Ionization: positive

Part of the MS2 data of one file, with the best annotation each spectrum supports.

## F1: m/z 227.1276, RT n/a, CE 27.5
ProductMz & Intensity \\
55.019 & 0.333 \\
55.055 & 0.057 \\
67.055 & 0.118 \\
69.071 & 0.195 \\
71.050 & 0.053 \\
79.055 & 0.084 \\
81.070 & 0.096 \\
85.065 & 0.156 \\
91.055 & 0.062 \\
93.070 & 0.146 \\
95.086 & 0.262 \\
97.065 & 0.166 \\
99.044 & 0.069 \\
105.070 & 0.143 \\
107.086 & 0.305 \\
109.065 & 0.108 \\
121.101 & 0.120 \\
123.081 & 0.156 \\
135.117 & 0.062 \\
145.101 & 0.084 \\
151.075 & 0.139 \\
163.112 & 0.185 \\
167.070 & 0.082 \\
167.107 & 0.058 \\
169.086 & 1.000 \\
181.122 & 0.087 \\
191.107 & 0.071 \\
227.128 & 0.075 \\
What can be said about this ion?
Ion C12H19O4+, likely [M+H]+ of C12H18O4; structure open.
Peak assignments: m/z 55.019 C3H3O+ loss of C9H16O3; m/z 55.055 C4H7+ loss of C8H12O4; m/z 67.055 C5H7+ loss of C7H12O4; m/z 69.071 C5H9+ loss of C7H10O4; m/z 71.050 C4H7O+ loss of C8H12O3; m/z 79.055 C6H7+ loss of C6H12O4; m/z 81.070 C6H9+ loss of C6H10O4; m/z 85.065 C5H9O+ loss of C7H10O3; m/z 91.055 C7H7+ loss of C5H12O4; m/z 93.070 C7H9+ loss of C5H10O4; m/z 95.086 C7H11+ loss of C5H8O4; m/z 97.065 C6H9O+ loss of C6H10O3; m/z 99.044 C5H7O2+ loss of C7H12O2; m/z 105.070 C8H9+ loss of C4H10O4; m/z 107.086 C8H11+ loss of C4H8O4; m/z 109.065 C7H9O+ loss of C5H10O3; m/z 121.101 C9H13+ loss of C3H6O4; m/z 123.081 C8H11O+ loss of C4H8O3; m/z 135.117 C10H15+ loss of C2H4O4; m/z 145.101 C11H13+ loss of CH6O4; m/z 151.075 C9H11O2+ loss of C3H8O2; m/z 163.112 C11H15O+ loss of CH2O2 + H2O; m/z 167.070 C9H11O3+ loss of C3H8O; m/z 167.107 C10H15O2+ loss of C2H4O2; m/z 169.086 C9H13O3+ loss of C3H6O; m/z 181.122 C11H17O2+ loss of CH2O2; m/z 191.107 C12H15O2+ loss of 2 H2O; m/z 227.128 C12H19O4+ precursor

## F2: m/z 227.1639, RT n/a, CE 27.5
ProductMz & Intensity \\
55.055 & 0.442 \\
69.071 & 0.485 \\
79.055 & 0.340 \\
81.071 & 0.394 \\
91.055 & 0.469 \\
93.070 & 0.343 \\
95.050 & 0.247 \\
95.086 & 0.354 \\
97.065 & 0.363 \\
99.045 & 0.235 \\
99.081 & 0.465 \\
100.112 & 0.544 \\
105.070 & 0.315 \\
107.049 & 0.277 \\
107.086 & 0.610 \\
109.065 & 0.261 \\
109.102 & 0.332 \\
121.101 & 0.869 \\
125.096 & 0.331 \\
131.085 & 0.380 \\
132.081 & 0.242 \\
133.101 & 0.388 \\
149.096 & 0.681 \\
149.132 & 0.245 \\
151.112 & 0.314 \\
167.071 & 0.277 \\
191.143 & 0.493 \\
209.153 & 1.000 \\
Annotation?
Ion C13H23O3+, likely [M+H]+ of C13H22O3; structure open.
Peak assignments: m/z 55.055 C4H7+ loss of C9H16O3; m/z 69.071 C5H9+ loss of C8H14O3; m/z 79.055 C6H7+ loss of C7H16O3; m/z 81.071 C6H9+ loss of C7H14O3; m/z 91.055 C7H7+ loss of C6H16O3; m/z 93.070 C7H9+ loss of C6H14O3; m/z 95.050 C6H7O+ loss of C7H16O2; m/z 95.086 C7H11+ loss of C6H12O3; m/z 97.065 C6H9O+ loss of C7H14O2; m/z 99.045 C5H7O2+ loss of C8H16O; m/z 99.081 C6H11O+ loss of C7H12O2; m/z 105.070 C8H9+ loss of C5H14O3; m/z 107.049 C7H7O+ loss of C6H16O2; m/z 107.086 C8H11+ loss of C5H12O3; m/z 109.065 C7H9O+ loss of C6H14O2; m/z 109.102 C8H13+ loss of C5H10O3; m/z 121.101 C9H13+ loss of C4H10O3; m/z 125.096 C8H13O+ loss of C5H10O2; m/z 131.085 C10H11+ loss of C3H12O3; m/z 133.101 C10H13+ loss of C3H10O3; m/z 149.096 C10H13O+ loss of C3H10O2; m/z 149.132 C11H17+ loss of C2H6O3; m/z 151.112 C10H15O+ loss of C3H8O2; m/z 191.143 C13H19O+ loss of 2 H2O; m/z 209.153 C13H21O2+ loss of H2O

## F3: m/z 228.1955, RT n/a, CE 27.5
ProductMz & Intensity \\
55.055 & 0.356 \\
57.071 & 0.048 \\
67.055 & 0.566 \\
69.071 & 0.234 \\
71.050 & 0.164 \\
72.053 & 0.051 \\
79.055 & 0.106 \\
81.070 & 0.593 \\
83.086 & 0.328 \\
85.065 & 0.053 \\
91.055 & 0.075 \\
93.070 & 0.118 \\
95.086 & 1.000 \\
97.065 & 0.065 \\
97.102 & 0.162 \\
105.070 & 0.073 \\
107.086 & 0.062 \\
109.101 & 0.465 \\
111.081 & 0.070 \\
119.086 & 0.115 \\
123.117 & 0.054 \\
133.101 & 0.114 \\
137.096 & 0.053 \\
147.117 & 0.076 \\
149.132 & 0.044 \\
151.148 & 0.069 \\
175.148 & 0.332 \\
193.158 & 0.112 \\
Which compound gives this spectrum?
Ion formula C13H26NO2+; adduct and structure open.
Peak assignments: m/z 55.055 C4H7+ loss of C9H19NO2; m/z 57.071 C4H9+ loss of C9H17NO2; m/z 67.055 C5H7+ loss of C8H19NO2; m/z 69.071 C5H9+ loss of C8H17NO2; m/z 71.050 C4H7O+ loss of C9H19NO; m/z 79.055 C6H7+ loss of C7H19NO2; m/z 81.070 C6H9+ loss of C7H17NO2; m/z 83.086 C6H11+ loss of C7H15NO2; m/z 85.065 C5H9O+ loss of C8H17NO; m/z 91.055 C7H7+ loss of C6H19NO2; m/z 93.070 C7H9+ loss of C6H17NO2; m/z 95.086 C7H11+ loss of C6H15NO2; m/z 97.065 C6H9O+ loss of C7H17NO; m/z 97.102 C7H13+ loss of C6H13NO2; m/z 105.070 C8H9+ loss of C5H17NO2; m/z 107.086 C8H11+ loss of C5H15NO2; m/z 109.101 C8H13+ loss of C5H13NO2; m/z 111.081 C7H11O+ loss of C6H15NO; m/z 119.086 C9H11+ loss of C4H15NO2; m/z 123.117 C9H15+ loss of C4H11NO2; m/z 133.101 C10H13+ loss of C3H13NO2; m/z 147.117 C11H15+ loss of C2H11NO2; m/z 149.132 C11H17+ loss of C2H9NO2; m/z 151.148 C11H19+ loss of C2H7NO2; m/z 175.148 C13H19+ loss of 2 H2O + NH3; m/z 193.158 C13H21O+ loss of H2O + NH3

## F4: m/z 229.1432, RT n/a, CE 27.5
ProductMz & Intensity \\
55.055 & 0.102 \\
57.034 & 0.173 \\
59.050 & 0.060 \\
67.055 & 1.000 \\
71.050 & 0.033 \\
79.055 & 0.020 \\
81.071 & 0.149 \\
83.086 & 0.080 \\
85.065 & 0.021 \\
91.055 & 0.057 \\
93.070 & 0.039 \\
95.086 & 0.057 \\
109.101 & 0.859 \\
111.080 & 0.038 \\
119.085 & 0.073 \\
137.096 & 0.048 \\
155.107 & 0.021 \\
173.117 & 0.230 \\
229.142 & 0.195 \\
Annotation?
Ion C12H21O4+, likely [M+H]+ of C12H20O4; structure open.
Peak assignments: m/z 55.055 C4H7+ loss of C8H14O4; m/z 57.034 C3H5O+ loss of C9H16O3; m/z 59.050 C3H7O+ loss of C9H14O3; m/z 67.055 C5H7+ loss of C7H14O4; m/z 81.071 C6H9+ loss of C6H12O4; m/z 83.086 C6H11+ loss of C6H10O4; m/z 91.055 C7H7+ loss of C5H14O4; m/z 95.086 C7H11+ loss of C5H10O4; m/z 109.101 C8H13+ loss of C4H8O4; m/z 119.085 C9H11+ loss of C3H10O4; m/z 137.096 C9H13O+ loss of C3H8O3; m/z 173.117 C9H17O3+ loss of C3H4O; m/z 229.142 C12H21O4+ precursor

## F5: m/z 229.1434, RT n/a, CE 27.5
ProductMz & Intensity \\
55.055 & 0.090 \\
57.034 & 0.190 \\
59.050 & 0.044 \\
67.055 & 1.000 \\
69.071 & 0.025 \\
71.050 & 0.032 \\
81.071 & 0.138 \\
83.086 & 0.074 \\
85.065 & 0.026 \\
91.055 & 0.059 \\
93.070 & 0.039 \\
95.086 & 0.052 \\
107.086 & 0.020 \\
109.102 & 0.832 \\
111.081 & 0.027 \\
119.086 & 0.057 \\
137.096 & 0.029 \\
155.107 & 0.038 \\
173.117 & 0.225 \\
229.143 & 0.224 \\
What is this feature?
Ion C12H21O4+, likely [M+H]+ of C12H20O4; structure open.
Peak assignments: m/z 55.055 C4H7+ loss of C8H14O4; m/z 57.034 C3H5O+ loss of C9H16O3; m/z 59.050 C3H7O+ loss of C9H14O3; m/z 67.055 C5H7+ loss of C7H14O4; m/z 81.071 C6H9+ loss of C6H12O4; m/z 83.086 C6H11+ loss of C6H10O4; m/z 91.055 C7H7+ loss of C5H14O4; m/z 95.086 C7H11+ loss of C5H10O4; m/z 109.102 C8H13+ loss of C4H8O4; m/z 119.086 C9H11+ loss of C3H10O4; m/z 173.117 C9H17O3+ loss of C3H4O; m/z 229.143 C12H21O4+ precursor

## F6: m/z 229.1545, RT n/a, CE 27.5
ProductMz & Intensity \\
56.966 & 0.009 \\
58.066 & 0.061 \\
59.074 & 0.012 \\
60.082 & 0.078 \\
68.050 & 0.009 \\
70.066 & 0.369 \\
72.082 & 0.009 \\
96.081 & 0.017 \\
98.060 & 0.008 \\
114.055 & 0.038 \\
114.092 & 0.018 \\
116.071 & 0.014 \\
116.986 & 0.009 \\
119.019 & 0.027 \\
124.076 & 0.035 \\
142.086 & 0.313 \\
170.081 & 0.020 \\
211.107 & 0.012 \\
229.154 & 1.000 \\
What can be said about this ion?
Ion formula C11H21N2O3+; adduct and structure open. Class: Carboxylic acids and derivatives.
Ranked candidates for C11H20N2O3 [M]+: Tmap, CC(C(=O)N1CCCC1C(=O)[O-])[N+](C)(C)C 0.30; something else 0.70
Peak assignments: m/z 58.066 C3H8N+ loss of C8H13NO3; m/z 60.082 C3H10N+ loss of C8H11NO3; m/z 70.066 C4H8N+ loss of C7H13NO3; m/z 96.081 C6H10N+ loss of C5H11NO3; m/z 114.055 C5H8NO2+ loss of C6H13NO; m/z 114.092 C6H12NO+ loss of C5H9NO2; m/z 124.076 C7H10NO+ loss of C4H11NO2; m/z 142.086 C7H12NO2+ loss of C4H9NO; m/z 170.081 C8H12NO3+ loss of C3H9N; m/z 229.154 C11H21N2O3+ precursor

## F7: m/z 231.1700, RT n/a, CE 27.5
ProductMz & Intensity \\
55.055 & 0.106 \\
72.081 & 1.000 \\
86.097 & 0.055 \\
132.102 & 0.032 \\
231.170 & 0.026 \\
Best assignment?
Ion C11H23N2O3+, likely [M+H]+ of C11H22N2O3; structure open. Class: Carboxylic acids and derivatives.
Ranked candidates for C11H22N2O3 [M+H]+: Valylleucine, CC(C)CC(NC(=O)C(N)C(C)C)C(=O)O 0.08; ValylIsoleucine, CCC(C)C(NC(=O)C(N)C(C)C)C(=O)O 0.05; something else 0.87
Peak assignments: m/z 55.055 C4H7+ loss of C7H16N2O3; m/z 72.081 C4H10N+ loss of C7H13NO3; m/z 86.097 C5H12N+ loss of C6H11NO3; m/z 231.170 C11H23N2O3+ precursor

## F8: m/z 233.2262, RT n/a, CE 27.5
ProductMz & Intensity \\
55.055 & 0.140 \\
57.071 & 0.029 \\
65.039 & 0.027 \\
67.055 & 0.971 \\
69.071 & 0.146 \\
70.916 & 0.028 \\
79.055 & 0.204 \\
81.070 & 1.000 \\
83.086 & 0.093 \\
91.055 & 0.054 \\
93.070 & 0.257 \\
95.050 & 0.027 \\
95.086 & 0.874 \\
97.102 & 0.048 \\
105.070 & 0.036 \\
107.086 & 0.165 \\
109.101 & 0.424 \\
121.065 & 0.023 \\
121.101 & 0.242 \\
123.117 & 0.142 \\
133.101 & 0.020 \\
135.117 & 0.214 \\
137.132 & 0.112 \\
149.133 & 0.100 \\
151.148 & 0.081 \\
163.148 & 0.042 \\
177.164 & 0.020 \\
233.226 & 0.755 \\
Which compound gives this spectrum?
Ion formula C17H29+; adduct and structure open.
Ranked candidates for C17H30O [M+H-H2O]+: heptadeca-7,9,12-trien-6-ol, CCCCC=CCC=CC=CC(O)CCCCC 0.11; C=CCCCCCC(O)C=CC=CCCCCC (in silico) 0.04; something else 0.85
Peak assignments: m/z 55.055 C4H7+ loss of C13H22; m/z 67.055 C5H7+ loss of C12H22; m/z 69.071 C5H9+ loss of C12H20; m/z 79.055 C6H7+ loss of C11H22; m/z 81.070 C6H9+ loss of C11H20; m/z 83.086 C6H11+ loss of C11H18; m/z 91.055 C7H7+ loss of C10H22; m/z 93.070 C7H9+ loss of C10H20; m/z 95.086 C7H11+ loss of C10H18; m/z 97.102 C7H13+ loss of C10H16; m/z 107.086 C8H11+ loss of C9H18; m/z 109.101 C8H13+ loss of C9H16; m/z 121.101 C9H13+ loss of C8H16; m/z 123.117 C9H15+ loss of C8H14; m/z 135.117 C10H15+ loss of C7H14; m/z 137.132 C10H17+ loss of C7H12; m/z 149.133 C11H17+ loss of C6H12; m/z 151.148 C11H19+ loss of C6H10; m/z 163.148 C12H19+ loss of C5H10; m/z 233.226 C17H29+ precursor

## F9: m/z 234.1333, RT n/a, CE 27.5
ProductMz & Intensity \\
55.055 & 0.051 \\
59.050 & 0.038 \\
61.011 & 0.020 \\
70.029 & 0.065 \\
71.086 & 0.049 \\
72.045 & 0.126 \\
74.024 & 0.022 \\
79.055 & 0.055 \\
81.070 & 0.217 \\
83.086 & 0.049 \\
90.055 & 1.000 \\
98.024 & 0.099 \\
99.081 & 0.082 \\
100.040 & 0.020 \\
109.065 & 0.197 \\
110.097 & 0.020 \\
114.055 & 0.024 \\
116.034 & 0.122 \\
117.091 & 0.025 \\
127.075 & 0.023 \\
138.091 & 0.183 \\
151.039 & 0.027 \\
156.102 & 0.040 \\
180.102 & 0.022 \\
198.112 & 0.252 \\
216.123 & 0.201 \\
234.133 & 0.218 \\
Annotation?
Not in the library, but it fragments like pantothenic acid (CC(C)(CO)C(O)C(=O)NCCC(=O)O) offset by +14.0157 = +CH2. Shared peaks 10, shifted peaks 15. Formula C10H19NO5, [M+H]+. Probably one more CH2 (methylated form or homolog); the site is not known. The link is tentative.
Peak assignments: m/z 55.055 C4H7+ loss of C6H13NO5; m/z 59.050 C3H7O+ loss of C7H13NO4; m/z 70.029 C3H4NO+ loss of C7H16O4; m/z 71.086 C5H11+ loss of C5H9NO5; m/z 72.045 C3H6NO+ loss of C7H14O4; m/z 74.024 C2H4NO2+ loss of C8H16O3; m/z 79.055 C6H7+ loss of C4H13NO5; m/z 81.070 C6H9+ loss of C4H11NO5; m/z 83.086 C6H11+ loss of C4H9NO5; m/z 90.055 C3H8NO2+ loss of C7H12O3; m/z 98.024 C4H4NO2+ loss of C6H16O3; m/z 99.081 C6H11O+ loss of C4H9NO4; m/z 100.040 C4H6NO2+ loss of C6H14O3; m/z 109.065 C7H9O+ loss of C3H11NO4; m/z 110.097 C7H12N+ loss of C3H8O5; m/z 114.055 C5H8NO2+ loss of C5H12O3; m/z 116.034 C4H6NO3+ loss of C6H14O2; m/z 117.091 C6H13O2+ loss of C4H7NO3; m/z 127.075 C7H11O2+ loss of C3H9NO3; m/z 138.091 C8H12NO+ loss of C2H8O4; m/z 156.102 C8H14NO2+ loss of C2H6O3; m/z 198.112 C10H16NO3+ loss of 2 H2O; m/z 216.123 C10H18NO4+ loss of H2O; m/z 234.133 C10H20NO5+ precursor

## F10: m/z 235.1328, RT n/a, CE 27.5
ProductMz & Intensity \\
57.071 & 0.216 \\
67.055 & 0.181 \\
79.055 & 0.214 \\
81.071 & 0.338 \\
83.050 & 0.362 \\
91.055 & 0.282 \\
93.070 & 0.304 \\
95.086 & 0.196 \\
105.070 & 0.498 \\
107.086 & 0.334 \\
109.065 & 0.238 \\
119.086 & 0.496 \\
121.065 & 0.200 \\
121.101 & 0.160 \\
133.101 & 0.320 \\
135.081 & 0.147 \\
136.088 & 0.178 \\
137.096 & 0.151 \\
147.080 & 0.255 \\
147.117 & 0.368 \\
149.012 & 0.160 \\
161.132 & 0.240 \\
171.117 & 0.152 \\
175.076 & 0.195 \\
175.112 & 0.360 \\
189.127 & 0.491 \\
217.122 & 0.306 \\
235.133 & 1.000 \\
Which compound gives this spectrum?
Ion C14H19O3+, likely [M+H]+ of C14H18O3; structure open.
Ranked candidates for C14H18O3 [M+H]+: CC1(C)CC2CC(C=O)=C3COC(=O)CC32C1 0.10; CC1=C2CCC3C(C)(C)OC(=O)C23CCC1=O 0.03; something else 0.87
Peak assignments: m/z 57.071 C4H9+ loss of C10H10O3; m/z 67.055 C5H7+ loss of C9H12O3; m/z 79.055 C6H7+ loss of C8H12O3; m/z 81.071 C6H9+ loss of C8H10O3; m/z 83.050 C5H7O+ loss of C9H12O2; m/z 91.055 C7H7+ loss of C7H12O3; m/z 93.070 C7H9+ loss of C7H10O3; m/z 95.086 C7H11+ loss of C7H8O3; m/z 105.070 C8H9+ loss of C6H10O3; m/z 107.086 C8H11+ loss of C6H8O3; m/z 109.065 C7H9O+ loss of C7H10O2; m/z 119.086 C9H11+ loss of C5H8O3; m/z 121.065 C8H9O+ loss of C6H10O2; m/z 121.101 C9H13+ loss of C5H6O3; m/z 133.101 C10H13+ loss of C4H6O3; m/z 135.081 C9H11O+ loss of C5H8O2; m/z 136.088 C9H12O+•; m/z 137.096 C9H13O+ loss of C5H6O2; m/z 147.080 C10H11O+ loss of C4H8O2; m/z 147.117 C11H15+ loss of C3H4O3; m/z 161.132 C12H17+ loss of C2H2O3; m/z 171.117 C13H15+ loss of CH2O2 + H2O; m/z 175.076 C11H11O2+ loss of C3H8O; m/z 175.112 C12H15O+ loss of C2H4O2; m/z 189.127 C13H17O+ loss of CH2O2; m/z 217.122 C14H17O2+ loss of H2O; m/z 235.133 C14H19O3+ precursor

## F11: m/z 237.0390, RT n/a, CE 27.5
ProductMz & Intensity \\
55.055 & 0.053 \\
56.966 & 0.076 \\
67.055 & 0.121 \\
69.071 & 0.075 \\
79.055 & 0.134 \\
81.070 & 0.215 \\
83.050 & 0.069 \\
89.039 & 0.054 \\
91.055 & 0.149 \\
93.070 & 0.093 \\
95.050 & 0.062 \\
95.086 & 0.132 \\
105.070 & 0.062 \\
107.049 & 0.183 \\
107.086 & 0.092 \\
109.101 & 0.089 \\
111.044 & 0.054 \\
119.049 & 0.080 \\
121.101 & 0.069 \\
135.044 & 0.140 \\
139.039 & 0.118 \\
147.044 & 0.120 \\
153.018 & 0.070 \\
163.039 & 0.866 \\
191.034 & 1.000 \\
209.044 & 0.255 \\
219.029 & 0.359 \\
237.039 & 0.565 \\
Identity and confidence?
Ion C11H9O6+, likely [M+H]+ of C11H8O6; structure open.
Peak assignments: m/z 89.039 C7H5+ loss of C4H4O6; m/z 91.055 C7H7+ loss of C4H2O6; m/z 105.070 C8H9+ loss of C3O6; m/z 107.049 C7H7O+ loss of C4H2O5; m/z 119.049 C8H7O+ loss of C3H2O5; m/z 135.044 C8H7O2+ loss of C3H2O4; m/z 139.039 C7H7O3+ loss of C4H2O3; m/z 147.044 C9H7O2+ loss of C2H2O4; m/z 153.018 C7H5O4+ loss of C4H4O2; m/z 163.039 C9H7O3+ loss of C2H2O3; m/z 191.034 C10H7O4+ loss of CH2O2; m/z 209.044 C10H9O5+ loss of CO; m/z 219.029 C11H7O5+ loss of H2O; m/z 237.039 C11H9O6+ precursor

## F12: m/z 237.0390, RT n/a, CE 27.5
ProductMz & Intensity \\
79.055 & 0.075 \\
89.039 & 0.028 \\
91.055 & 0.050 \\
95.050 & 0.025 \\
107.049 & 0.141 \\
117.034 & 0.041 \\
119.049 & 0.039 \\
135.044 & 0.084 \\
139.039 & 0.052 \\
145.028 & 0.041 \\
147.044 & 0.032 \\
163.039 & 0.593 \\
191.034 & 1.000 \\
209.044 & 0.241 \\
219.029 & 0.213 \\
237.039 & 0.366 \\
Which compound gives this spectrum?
Ion C11H9O6+, likely [M+H]+ of C11H8O6; structure open.
Peak assignments: m/z 91.055 C7H7+ loss of C4H2O6; m/z 107.049 C7H7O+ loss of C4H2O5; m/z 117.034 C8H5O+ loss of C3H4O5; m/z 135.044 C8H7O2+ loss of C3H2O4; m/z 139.039 C7H7O3+ loss of C4H2O3; m/z 145.028 C9H5O2+ loss of C2H4O4; m/z 163.039 C9H7O3+ loss of C2H2O3; m/z 191.034 C10H7O4+ loss of CH2O2; m/z 209.044 C10H9O5+ loss of CO; m/z 219.029 C11H7O5+ loss of H2O; m/z 237.039 C11H9O6+ precursor

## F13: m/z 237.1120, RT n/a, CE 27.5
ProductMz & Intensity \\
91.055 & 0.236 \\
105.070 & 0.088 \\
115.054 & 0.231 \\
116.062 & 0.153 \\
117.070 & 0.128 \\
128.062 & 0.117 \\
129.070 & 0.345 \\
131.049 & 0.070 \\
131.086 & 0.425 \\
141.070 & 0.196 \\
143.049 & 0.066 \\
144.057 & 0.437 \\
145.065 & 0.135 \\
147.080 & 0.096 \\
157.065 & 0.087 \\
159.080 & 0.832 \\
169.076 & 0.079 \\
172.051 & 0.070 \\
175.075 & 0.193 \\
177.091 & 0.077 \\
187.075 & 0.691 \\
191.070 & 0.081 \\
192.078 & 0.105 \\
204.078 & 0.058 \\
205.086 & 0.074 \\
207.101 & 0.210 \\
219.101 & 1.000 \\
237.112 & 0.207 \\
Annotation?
Ion formula C13H17O4+; adduct and structure open.
Peak assignments: m/z 91.055 C7H7+ loss of C6H10O4; m/z 105.070 C8H9+ loss of C5H8O4; m/z 115.054 C9H7+ loss of C4H10O4; m/z 116.062 C9H8+•; m/z 117.070 C9H9+ loss of C4H8O4; m/z 128.062 C10H8+•; m/z 129.070 C10H9+ loss of C3H8O4; m/z 131.049 C9H7O+ loss of C4H10O3; m/z 131.086 C10H11+ loss of C3H6O4; m/z 141.070 C11H9+ loss of C2H8O4; m/z 143.049 C10H7O+ loss of C3H10O3; m/z 144.057 C10H8O+•; m/z 145.065 C10H9O+ loss of C3H8O3; m/z 147.080 C10H11O+ loss of C3H6O3; m/z 157.065 C11H9O+ loss of C2H8O3; m/z 159.080 C11H11O+ loss of C2H6O3; m/z 175.075 C11H11O2+ loss of C2H6O2; m/z 177.091 C11H13O2+ loss of C2H4O2; m/z 187.075 C12H11O2+ loss of CH6O2; m/z 191.070 C11H11O3+ loss of C2H6O; m/z 192.078 C11H12O3+•; m/z 205.086 C12H13O3+ loss of CH4O; m/z 207.101 C12H15O3+ loss of CH2O; m/z 219.101 C13H15O3+ loss of H2O; m/z 237.112 C13H17O4+ precursor

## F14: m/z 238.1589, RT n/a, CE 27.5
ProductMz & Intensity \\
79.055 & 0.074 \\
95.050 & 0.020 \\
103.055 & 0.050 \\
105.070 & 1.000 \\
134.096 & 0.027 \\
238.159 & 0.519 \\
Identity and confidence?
Ion formula C17H20N+; adduct and structure open.
Peak assignments: m/z 79.055 C6H7+ loss of C11H13N; m/z 103.055 C8H7+ loss of C9H13N; m/z 105.070 C8H9+ loss of C9H11N; m/z 238.159 C17H20N+ precursor

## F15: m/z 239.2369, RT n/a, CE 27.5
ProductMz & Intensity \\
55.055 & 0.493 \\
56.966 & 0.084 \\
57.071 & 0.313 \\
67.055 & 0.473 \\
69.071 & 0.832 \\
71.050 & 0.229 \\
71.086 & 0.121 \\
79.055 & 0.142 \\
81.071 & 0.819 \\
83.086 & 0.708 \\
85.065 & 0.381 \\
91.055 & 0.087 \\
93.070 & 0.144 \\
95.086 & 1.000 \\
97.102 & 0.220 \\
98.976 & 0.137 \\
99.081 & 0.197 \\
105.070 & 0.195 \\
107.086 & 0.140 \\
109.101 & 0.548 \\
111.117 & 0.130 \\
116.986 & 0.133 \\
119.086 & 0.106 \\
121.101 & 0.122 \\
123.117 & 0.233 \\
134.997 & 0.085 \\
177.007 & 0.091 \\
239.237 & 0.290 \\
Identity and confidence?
Ion formula C16H31O+; adduct and structure open.
Peak assignments: m/z 55.055 C4H7+ loss of C12H24O; m/z 57.071 C4H9+ loss of C12H22O; m/z 67.055 C5H7+ loss of C11H24O; m/z 69.071 C5H9+ loss of C11H22O; m/z 71.050 C4H7O+ loss of C12H24; m/z 71.086 C5H11+ loss of C11H20O; m/z 79.055 C6H7+ loss of C10H24O; m/z 81.071 C6H9+ loss of C10H22O; m/z 83.086 C6H11+ loss of C10H20O; m/z 85.065 C5H9O+ loss of C11H22; m/z 93.070 C7H9+ loss of C9H22O; m/z 95.086 C7H11+ loss of C9H20O; m/z 97.102 C7H13+ loss of C9H18O; m/z 99.081 C6H11O+ loss of C10H20; m/z 107.086 C8H11+ loss of C8H20O; m/z 109.101 C8H13+ loss of C8H18O; m/z 111.117 C8H15+ loss of C8H16O; m/z 121.101 C9H13+ loss of C7H18O; m/z 123.117 C9H15+ loss of C7H16O; m/z 239.237 C16H31O+ precursor

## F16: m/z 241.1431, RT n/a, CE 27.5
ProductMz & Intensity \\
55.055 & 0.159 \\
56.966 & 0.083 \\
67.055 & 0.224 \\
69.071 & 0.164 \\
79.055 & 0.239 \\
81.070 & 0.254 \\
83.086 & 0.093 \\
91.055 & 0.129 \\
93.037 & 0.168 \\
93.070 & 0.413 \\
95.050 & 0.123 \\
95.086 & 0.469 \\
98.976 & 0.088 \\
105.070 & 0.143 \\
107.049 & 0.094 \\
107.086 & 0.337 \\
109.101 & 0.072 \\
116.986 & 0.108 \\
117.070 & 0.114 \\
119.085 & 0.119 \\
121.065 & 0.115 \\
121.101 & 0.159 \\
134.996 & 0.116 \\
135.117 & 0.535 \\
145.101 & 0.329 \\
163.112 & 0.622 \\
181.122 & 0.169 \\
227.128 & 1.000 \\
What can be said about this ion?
Ion C13H21O4+, likely [M+H]+ of C13H20O4; structure open.
Peak assignments: m/z 55.055 C4H7+ loss of C9H14O4; m/z 67.055 C5H7+ loss of C8H14O4; m/z 69.071 C5H9+ loss of C8H12O4; m/z 79.055 C6H7+ loss of C7H14O4; m/z 81.070 C6H9+ loss of C7H12O4; m/z 83.086 C6H11+ loss of C7H10O4; m/z 91.055 C7H7+ loss of C6H14O4; m/z 93.070 C7H9+ loss of C6H12O4; m/z 95.050 C6H7O+ loss of C7H14O3; m/z 95.086 C7H11+ loss of C6H10O4; m/z 105.070 C8H9+ loss of C5H12O4; m/z 107.049 C7H7O+ loss of C6H14O3; m/z 107.086 C8H11+ loss of C5H10O4; m/z 109.101 C8H13+ loss of C5H8O4; m/z 117.070 C9H9+ loss of C4H12O4; m/z 119.085 C9H11+ loss of C4H10O4; m/z 121.065 C8H9O+ loss of C5H12O3; m/z 121.101 C9H13+ loss of C4H8O4; m/z 135.117 C10H15+ loss of C3H6O4; m/z 145.101 C11H13+ loss of C2H8O4; m/z 163.112 C11H15O+ loss of C2H6O3; m/z 181.122 C11H17O2+ loss of C2H4O2; m/z 227.128 C12H19O4+ loss of CH2

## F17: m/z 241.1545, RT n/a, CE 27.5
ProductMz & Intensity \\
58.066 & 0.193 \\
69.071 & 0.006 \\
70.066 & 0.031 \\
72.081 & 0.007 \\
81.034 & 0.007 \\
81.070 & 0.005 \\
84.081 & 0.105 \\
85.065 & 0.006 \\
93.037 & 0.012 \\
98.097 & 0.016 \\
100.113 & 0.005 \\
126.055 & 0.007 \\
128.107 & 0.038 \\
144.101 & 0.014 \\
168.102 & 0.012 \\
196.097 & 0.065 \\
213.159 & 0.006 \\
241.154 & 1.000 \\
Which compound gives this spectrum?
Ion formula C12H21N2O3+; adduct and structure open. Class: Carboxylic acids and derivatives.
Ranked candidates: N,N-dimethyl-prolyl-proline, C[N+]1(C)CCCC1C(=O)N1CCCC1C(=O)O as [M]+ 0.30; CN(C)CCC=CC(=O)N1CCCC1C(=O)O as [M+H]+ (in silico) 0.03; something else 0.67
Peak assignments: m/z 58.066 C3H8N+ loss of C9H13NO3; m/z 70.066 C4H8N+ loss of C8H13NO3; m/z 84.081 C5H10N+ loss of C7H11NO3; m/z 98.097 C6H12N+ loss of C6H9NO3; m/z 128.107 C7H14NO+ loss of C5H7NO2; m/z 144.101 C7H14NO2+ loss of C5H7NO; m/z 168.102 C9H14NO2+ loss of C3H7NO; m/z 196.097 C10H14NO3+ loss of C2H7N; m/z 241.154 C12H21N2O3+ precursor

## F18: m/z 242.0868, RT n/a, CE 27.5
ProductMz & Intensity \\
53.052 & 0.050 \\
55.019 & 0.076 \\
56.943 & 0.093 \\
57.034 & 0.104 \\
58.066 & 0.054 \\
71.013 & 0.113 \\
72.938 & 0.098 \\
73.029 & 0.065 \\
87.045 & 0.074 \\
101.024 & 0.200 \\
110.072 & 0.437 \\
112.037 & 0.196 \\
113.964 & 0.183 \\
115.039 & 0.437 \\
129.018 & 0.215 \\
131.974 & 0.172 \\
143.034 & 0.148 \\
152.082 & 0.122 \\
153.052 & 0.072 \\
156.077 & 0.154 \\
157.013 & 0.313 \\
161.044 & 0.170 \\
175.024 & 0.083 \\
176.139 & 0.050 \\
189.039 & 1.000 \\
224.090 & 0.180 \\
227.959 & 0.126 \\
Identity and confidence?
Ion C7H16NO8+, likely [M+NH4]+ of C7H12O8; structure open.
Peak assignments: m/z 55.019 C3H3O+ loss of C4H13NO7; m/z 57.034 C3H5O+ loss of C4H11NO7; m/z 71.013 C3H3O2+ loss of C4H13NO6; m/z 73.029 C3H5O2+ loss of C4H11NO6; m/z 87.045 C4H7O2+ loss of C3H9NO6; m/z 101.024 C4H5O3+ loss of C3H11NO5; m/z 115.039 C5H7O3+ loss of C2H9NO5; m/z 129.018 C5H5O4+ loss of C2H11NO4; m/z 143.034 C6H7O4+ loss of CH9NO4; m/z 157.013 C6H5O5+ loss of CH11NO3; m/z 161.044 C6H9O5+ loss of CH7NO3; m/z 175.024 C6H7O6+ loss of CH9NO2; m/z 189.039 C7H9O6+ loss of 2 H2O + NH3

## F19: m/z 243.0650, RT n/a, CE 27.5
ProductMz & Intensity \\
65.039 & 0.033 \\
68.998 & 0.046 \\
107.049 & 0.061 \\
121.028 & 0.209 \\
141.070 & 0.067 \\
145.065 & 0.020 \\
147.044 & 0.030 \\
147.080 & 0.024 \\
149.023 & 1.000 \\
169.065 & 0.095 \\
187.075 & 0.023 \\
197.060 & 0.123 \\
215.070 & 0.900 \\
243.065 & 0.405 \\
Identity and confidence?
Ion C14H11O4+, likely [M+H]+ of C14H10O4; structure open.
Ranked candidates for C14H10O4 [M+H]+: 6-hydroxy-3-(4-hydroxyphenyl)-3H-1-benzofuran-2-one, O=C1Oc2cc(O)ccc2C1c1ccc(O)cc1 0.22; something else 0.78
Peak assignments: m/z 68.998 C3HO2+ loss of C11H10O2; m/z 107.049 C7H7O+ loss of C7H4O3; m/z 121.028 C7H5O2+ loss of C7H6O2; m/z 141.070 C11H9+ loss of C3H2O4; m/z 149.023 C8H5O3+ loss of C6H6O; m/z 169.065 C12H9O+ loss of C2H2O3; m/z 197.060 C13H9O2+ loss of CH2O2; m/z 215.070 C13H11O3+ loss of CO; m/z 243.065 C14H11O4+ precursor

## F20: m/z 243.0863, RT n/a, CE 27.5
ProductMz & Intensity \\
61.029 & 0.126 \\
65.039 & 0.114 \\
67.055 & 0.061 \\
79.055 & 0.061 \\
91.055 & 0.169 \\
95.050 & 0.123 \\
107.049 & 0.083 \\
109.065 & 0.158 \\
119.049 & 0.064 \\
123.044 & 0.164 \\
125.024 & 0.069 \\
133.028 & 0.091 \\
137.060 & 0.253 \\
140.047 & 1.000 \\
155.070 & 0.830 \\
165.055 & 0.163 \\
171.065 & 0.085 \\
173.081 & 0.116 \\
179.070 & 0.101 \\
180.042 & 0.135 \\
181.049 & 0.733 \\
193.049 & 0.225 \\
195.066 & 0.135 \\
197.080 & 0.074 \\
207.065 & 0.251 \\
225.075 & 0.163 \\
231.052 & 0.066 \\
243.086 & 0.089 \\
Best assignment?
Ion C11H15O6+, likely [M+H]+ of C11H14O6; structure open. Class: Organooxygen compounds.
Ranked candidates for C11H14O6 [M+H]+: 2,3-dihydroxy-1-(4-hydroxy-3,5-dimethoxyphenyl)propan-1-one, COc1cc(C(=O)C(O)CO)cc(OC)c1O 0.48; methyl 2-hydroxy-2-(4-hydroxy-3,5-dimethoxyphenyl)acetate, COC(=O)C(O)c1cc(OC)c(O)c(OC)c1 0.03; 3,3-dihydroxy-1-(4-hydroxy-3,5-dimethoxyphenyl)propan-1-one, COc1cc(C(=O)CC(O)O)cc(OC)c1O 0.03; something else 0.46
Peak assignments: m/z 61.029 C2H5O2+ loss of C9H10O4; m/z 65.039 C5H5+ loss of C6H10O6; m/z 67.055 C5H7+ loss of C6H8O6; m/z 79.055 C6H7+ loss of C5H8O6; m/z 91.055 C7H7+ loss of C4H8O6; m/z 95.050 C6H7O+ loss of C5H8O5; m/z 107.049 C7H7O+ loss of C4H8O5; m/z 109.065 C7H9O+ loss of C4H6O5; m/z 119.049 C8H7O+ loss of C3H8O5; m/z 123.044 C7H7O2+ loss of C4H8O4; m/z 125.024 C6H5O3+ loss of C5H10O3; m/z 133.028 C8H5O2+ loss of C3H10O4; m/z 137.060 C8H9O2+ loss of C3H6O4; m/z 140.047 C7H8O3+•; m/z 155.070 C8H11O3+ loss of C3H4O3; m/z 165.055 C9H9O3+ loss of C2H6O3; m/z 171.065 C8H11O4+ loss of C3H4O2; m/z 173.081 C8H13O4+ loss of C3H2O2; m/z 179.070 C10H11O3+ loss of CH2O2 + H2O; m/z 180.042 C9H8O4+•; m/z 181.049 C9H9O4+ loss of C2H6O2; m/z 193.049 C10H9O4+ loss of CH6O2; m/z 195.066 C10H11O4+ loss of CH4O2; m/z 197.080 C10H13O4+ loss of CH2O2; m/z 207.065 C11H11O4+ loss of 2 H2O; m/z 225.075 C11H13O5+ loss of H2O; m/z 243.086 C11H15O6+ precursor

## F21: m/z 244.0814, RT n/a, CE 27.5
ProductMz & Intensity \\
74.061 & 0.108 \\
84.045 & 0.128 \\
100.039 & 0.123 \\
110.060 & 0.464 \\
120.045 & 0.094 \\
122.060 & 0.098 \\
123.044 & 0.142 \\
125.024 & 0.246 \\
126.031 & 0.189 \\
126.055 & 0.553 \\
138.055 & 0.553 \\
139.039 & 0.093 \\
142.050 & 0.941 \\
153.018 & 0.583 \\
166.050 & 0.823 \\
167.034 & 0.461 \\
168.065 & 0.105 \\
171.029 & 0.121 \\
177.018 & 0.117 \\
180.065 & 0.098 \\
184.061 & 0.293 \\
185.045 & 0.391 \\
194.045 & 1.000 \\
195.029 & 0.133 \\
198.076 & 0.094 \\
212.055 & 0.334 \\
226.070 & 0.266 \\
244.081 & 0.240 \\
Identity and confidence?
Ion formula C10H14NO6+; adduct and structure open.
Peak assignments: m/z 74.061 C3H8NO+ loss of C7H6O5; m/z 84.045 C4H6NO+ loss of C6H8O5; m/z 100.039 C4H6NO2+ loss of C6H8O4; m/z 110.060 C6H8NO+ loss of C4H6O5; m/z 120.045 C7H6NO+ loss of C3H8O5; m/z 122.060 C7H8NO+ loss of C3H6O5; m/z 123.044 C7H7O2+ loss of C3H7NO4; m/z 125.024 C6H5O3+ loss of C4H9NO3; m/z 126.031 C6H6O3+•; m/z 126.055 C6H8NO2+ loss of C4H6O4; m/z 138.055 C7H8NO2+ loss of C3H6O4; m/z 139.039 C7H7O3+ loss of C3H7NO3; m/z 142.050 C6H8NO3+ loss of C4H6O3; m/z 153.018 C7H5O4+ loss of C3H9NO2; m/z 166.050 C8H8NO3+ loss of C2H6O3; m/z 167.034 C8H7O4+ loss of C2H7NO2; m/z 168.065 C8H10NO3+ loss of C2H4O3; m/z 171.029 C7H7O5+ loss of C3H7NO; m/z 177.018 C9H5O4+ loss of CH9NO2; m/z 180.065 C9H10NO3+ loss of CH2O2 + H2O; m/z 184.061 C8H10NO4+ loss of C2H4O2; m/z 185.045 C8H9O5+ loss of C2H5NO; m/z 194.045 C9H8NO4+ loss of CH6O2; m/z 195.029 C9H7O5+ loss of CH7NO; m/z 198.076 C9H12NO4+ loss of CH2O2; m/z 212.055 C9H10NO5+ loss of CH4O; m/z 226.070 C10H12NO5+ loss of H2O; m/z 244.081 C10H14NO6+ precursor

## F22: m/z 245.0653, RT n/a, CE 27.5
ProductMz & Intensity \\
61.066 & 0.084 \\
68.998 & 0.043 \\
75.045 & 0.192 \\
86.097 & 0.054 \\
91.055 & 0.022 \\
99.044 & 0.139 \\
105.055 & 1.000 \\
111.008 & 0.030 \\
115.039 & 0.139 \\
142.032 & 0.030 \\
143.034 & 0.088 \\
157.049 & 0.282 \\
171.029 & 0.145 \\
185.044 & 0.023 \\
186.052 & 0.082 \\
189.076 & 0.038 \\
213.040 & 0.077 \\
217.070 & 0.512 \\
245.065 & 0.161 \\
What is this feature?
Ion formula C10H13O7+; adduct and structure open.
Peak assignments: m/z 61.066 C3H9O+ loss of C7H4O6; m/z 68.998 C3HO2+ loss of C7H12O5; m/z 75.045 C3H7O2+ loss of C7H6O5; m/z 99.044 C5H7O2+ loss of C5H6O5; m/z 105.055 C4H9O3+ loss of C6H4O4; m/z 115.039 C5H7O3+ loss of C5H6O4; m/z 143.034 C6H7O4+ loss of C4H6O3; m/z 157.049 C7H9O4+ loss of C3H4O3; m/z 171.029 C7H7O5+ loss of C3H6O2; m/z 213.040 C9H9O6+ loss of CH4O; m/z 217.070 C9H13O6+ loss of CO; m/z 245.065 C10H13O7+ precursor
